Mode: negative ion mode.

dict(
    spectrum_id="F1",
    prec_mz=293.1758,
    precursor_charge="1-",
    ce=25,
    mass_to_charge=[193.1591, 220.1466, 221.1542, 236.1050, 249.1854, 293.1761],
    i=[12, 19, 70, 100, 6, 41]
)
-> Composition C17H25O4-; not identified further. Confidence 1.00. Elutes at 760 s.
Peak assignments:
  293.1761: precursor
  249.1854: C16H25O2- (loss of CO2)
  236.1050: C13H16O4-•
  221.1542: C14H21O2- (loss of C3H4O2)
  220.1466: C14H20O2-•
  193.1591: C13H21O- (loss of C4H4O3)

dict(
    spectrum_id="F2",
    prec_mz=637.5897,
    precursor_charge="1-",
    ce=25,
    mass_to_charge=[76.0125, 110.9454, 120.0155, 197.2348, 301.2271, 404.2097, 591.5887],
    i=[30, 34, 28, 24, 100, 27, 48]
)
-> Unassigned. Elutes at 761 s.

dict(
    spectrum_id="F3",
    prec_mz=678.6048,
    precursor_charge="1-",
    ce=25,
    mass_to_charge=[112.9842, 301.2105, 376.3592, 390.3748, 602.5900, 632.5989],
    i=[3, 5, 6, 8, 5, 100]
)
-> Composition C42H80NO5-; not identified further. Class: Sphingolipids. Confidence 1.00. Elutes at 762 s.
Peak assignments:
  632.5989: C41H78NO3- (loss of CH2O2)
  390.3748: C26H48NO-
  376.3592: C25H46NO-

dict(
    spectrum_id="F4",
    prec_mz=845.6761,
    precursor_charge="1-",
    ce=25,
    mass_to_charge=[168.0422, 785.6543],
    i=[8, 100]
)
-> Ion C47H94N2O8P-, likely [M+HCOO]- of C46H93N2O6P; structure open. Class: Sphingolipids. Confidence 0.91. Elutes at 763 s.
Peak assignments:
  785.6543: C45H90N2O6P- (loss of C2H4O2)
  168.0422: C4H11NO4P-

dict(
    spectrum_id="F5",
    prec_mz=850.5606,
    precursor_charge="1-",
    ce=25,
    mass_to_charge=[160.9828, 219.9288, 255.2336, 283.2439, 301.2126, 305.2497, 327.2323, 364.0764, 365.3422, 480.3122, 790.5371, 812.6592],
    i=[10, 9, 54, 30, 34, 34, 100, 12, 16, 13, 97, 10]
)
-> [M+HCOO]- of PC 16:0_22:6, C46H80NO8P (rule-based lipid annotation). Elutes at 764 s.
Peak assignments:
  790.5371: C45H77NO8P- (loss of C2H4O2)
  480.3122: C30H42NO4-
  365.3422: C24H45O2-
  327.2323: C22H31O2-
  255.2336: C16H31O2-

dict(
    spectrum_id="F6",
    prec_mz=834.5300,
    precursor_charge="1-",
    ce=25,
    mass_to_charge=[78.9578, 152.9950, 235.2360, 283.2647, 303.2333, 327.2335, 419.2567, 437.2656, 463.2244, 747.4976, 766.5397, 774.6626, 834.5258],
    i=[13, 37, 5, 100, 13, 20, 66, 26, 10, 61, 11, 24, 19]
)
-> PS 18:0_22:6, C46H78NO10P, [M-H]-; phosphatidylserine by its class-specific fragments. Double-bond positions are not determined. Elutes at 764 s.
Peak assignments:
  834.5258: precursor
  747.4976: C43H72O8P- (loss of C3H5NO2)
  463.2244: C25H36O6P-
  419.2567: C21H40O6P-
  327.2335: C22H31O2-
  303.2333: C20H31O2-
  283.2647: C18H35O2-
  152.9950: C3H6O5P-

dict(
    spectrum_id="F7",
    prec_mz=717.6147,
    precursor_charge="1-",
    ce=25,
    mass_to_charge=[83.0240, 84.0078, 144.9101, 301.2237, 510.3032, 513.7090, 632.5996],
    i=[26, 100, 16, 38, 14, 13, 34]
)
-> No annotation. Elutes at 766 s.

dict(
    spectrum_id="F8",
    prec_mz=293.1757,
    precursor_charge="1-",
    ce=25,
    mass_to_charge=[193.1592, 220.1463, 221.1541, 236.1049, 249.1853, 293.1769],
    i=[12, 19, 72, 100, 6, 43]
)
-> Composition C17H25O4-; not identified further. Confidence 1.00. Elutes at 767 s.
Peak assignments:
  293.1769: precursor
  249.1853: C16H25O2- (loss of CO2)
  236.1049: C13H16O4-•
  221.1541: C14H21O2- (loss of C3H4O2)
  220.1463: C14H20O2-•
  193.1592: C13H21O- (loss of C4H4O3)

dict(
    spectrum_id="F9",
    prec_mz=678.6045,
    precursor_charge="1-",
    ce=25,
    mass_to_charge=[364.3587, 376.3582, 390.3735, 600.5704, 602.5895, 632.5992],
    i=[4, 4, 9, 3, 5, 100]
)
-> Composition C42H80NO5-; not identified further. Class: Sphingolipids. Confidence 1.00. Elutes at 768 s.
Peak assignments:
  632.5992: C41H78NO3- (loss of CH2O2)
  390.3735: C26H48NO-

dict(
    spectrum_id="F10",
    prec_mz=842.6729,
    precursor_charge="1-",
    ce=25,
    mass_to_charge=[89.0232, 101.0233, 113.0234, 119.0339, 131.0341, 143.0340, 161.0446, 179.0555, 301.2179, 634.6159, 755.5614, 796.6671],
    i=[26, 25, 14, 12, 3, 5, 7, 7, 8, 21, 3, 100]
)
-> Composition C48H92NO10-; not identified further. Confidence 0.99. Elutes at 769 s.
Peak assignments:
  796.6671: C47H90NO8- (loss of CH2O2)
  301.2179: C20H29O2-
  179.0555: C6H11O6-
  161.0446: C6H9O5-
  143.0340: C6H7O4-
  119.0339: C4H7O4-
  113.0234: C5H5O3-
  101.0233: C4H5O3-

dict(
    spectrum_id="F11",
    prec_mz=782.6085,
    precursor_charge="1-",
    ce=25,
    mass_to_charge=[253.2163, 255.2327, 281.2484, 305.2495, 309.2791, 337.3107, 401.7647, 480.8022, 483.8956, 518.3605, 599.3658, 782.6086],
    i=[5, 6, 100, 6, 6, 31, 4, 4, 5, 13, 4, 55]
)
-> Ion C45H85NO7P-, likely [M-H]- of C45H86NO7P; structure open. Class: Glycerophospholipids. Confidence 0.96. Elutes at 769 s.
Peak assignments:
  782.6086: precursor
  518.3605: C27H53NO6P-
  337.3107: C22H41O2-
  309.2791: C20H37O2-
  281.2484: C18H33O2-
  255.2327: C16H31O2-
  253.2163: C16H29O2-

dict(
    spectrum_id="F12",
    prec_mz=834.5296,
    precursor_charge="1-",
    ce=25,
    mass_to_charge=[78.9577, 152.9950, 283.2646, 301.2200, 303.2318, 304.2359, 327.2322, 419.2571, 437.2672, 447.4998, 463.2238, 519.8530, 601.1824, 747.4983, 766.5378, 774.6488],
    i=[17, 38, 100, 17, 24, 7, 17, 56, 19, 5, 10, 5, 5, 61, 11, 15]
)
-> Lipid: PS 18:0_22:6 (C46H78NO10P, [M-H]-). Elutes at 771 s.
Peak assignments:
  463.2238: C25H36O6P-
  437.2672: C21H42O7P-
  419.2571: C21H40O6P-
  327.2322: C22H31O2-
  303.2318: C20H31O2-
  283.2646: C18H35O2-
  152.9950: C3H6O5P-

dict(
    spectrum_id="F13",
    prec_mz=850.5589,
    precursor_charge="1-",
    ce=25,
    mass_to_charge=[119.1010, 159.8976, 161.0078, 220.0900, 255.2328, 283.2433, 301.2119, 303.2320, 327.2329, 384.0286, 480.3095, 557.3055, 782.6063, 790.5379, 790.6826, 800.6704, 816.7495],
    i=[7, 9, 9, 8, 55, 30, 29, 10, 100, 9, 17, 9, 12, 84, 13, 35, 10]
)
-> phosphatidylcholine; PC 16:0_22:6; C46H80NO8P; [M+HCOO]-. Elutes at 772 s.
Peak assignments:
  790.5379: C45H77NO8P- (loss of C2H4O2)
  480.3095: C23H47NO7P-
  327.2329: C22H31O2-
  303.2320: C20H31O2-
  283.2433: C21H31-
  255.2328: C16H31O2-

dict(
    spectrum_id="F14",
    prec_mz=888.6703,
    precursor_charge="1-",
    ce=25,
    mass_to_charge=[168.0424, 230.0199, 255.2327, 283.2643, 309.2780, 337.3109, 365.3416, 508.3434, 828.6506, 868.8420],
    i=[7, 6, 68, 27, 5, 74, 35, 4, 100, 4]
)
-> [M+HCOO]- of PC 40:1, C48H94NO8P (rule-based lipid annotation). Elutes at 774 s.
Peak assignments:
  365.3416: C24H45O2-
  337.3109: C22H41O2-
  283.2643: C18H35O2-
  255.2327: C16H31O2-
  168.0424: C4H11NO4P-

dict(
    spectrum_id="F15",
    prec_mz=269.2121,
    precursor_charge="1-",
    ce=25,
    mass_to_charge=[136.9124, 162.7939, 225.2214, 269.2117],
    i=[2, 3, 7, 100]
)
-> Composition C16H29O3-; not identified further. Confidence 0.94. Elutes at 774 s.
Peak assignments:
  269.2117: precursor
  225.2214: C15H29O- (loss of CO2)

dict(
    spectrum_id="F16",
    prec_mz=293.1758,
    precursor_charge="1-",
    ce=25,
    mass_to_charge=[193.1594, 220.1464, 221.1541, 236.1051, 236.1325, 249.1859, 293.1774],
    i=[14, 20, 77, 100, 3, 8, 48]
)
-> Composition C17H25O4-; not identified further. Confidence 1.00. Elutes at 774 s.
Peak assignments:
  293.1774: precursor
  249.1859: C16H25O2- (loss of CO2)
  236.1051: C13H16O4-•
  221.1541: C14H21O2- (loss of C3H4O2)
  220.1464: C14H20O2-•
  193.1594: C13H21O- (loss of C4H4O3)

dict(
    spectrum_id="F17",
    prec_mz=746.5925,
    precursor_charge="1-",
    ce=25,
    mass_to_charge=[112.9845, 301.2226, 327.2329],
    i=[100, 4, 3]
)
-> Composition C43H81NNaO7-; not identified further. Another ion of the same compound would help confirm this. Confidence 0.98. Elutes at 774 s.
Peak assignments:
  112.9845: C2H2NaO4-

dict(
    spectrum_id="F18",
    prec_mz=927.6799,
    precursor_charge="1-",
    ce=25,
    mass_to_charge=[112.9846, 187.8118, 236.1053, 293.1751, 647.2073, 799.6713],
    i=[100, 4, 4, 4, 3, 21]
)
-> Composition C49H97N2NaO10P-; not identified further. Another ion of the same compound would help confirm this. Confidence 0.97. Elutes at 775 s.
Peak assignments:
  799.6713: C46H92N2O6P- (loss of C3H5NaO4)
  112.9846: C2H2NaO4-

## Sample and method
Source: Mus musculus
Acquired on: Thermo Q Exactive Plus Orbitrap
Method: negative mode, reversed phase C18
Time: 3 h NAC
Material: liver
Genotype: wild type
Treatment: 24 h fasting then N-acetylcysteine
This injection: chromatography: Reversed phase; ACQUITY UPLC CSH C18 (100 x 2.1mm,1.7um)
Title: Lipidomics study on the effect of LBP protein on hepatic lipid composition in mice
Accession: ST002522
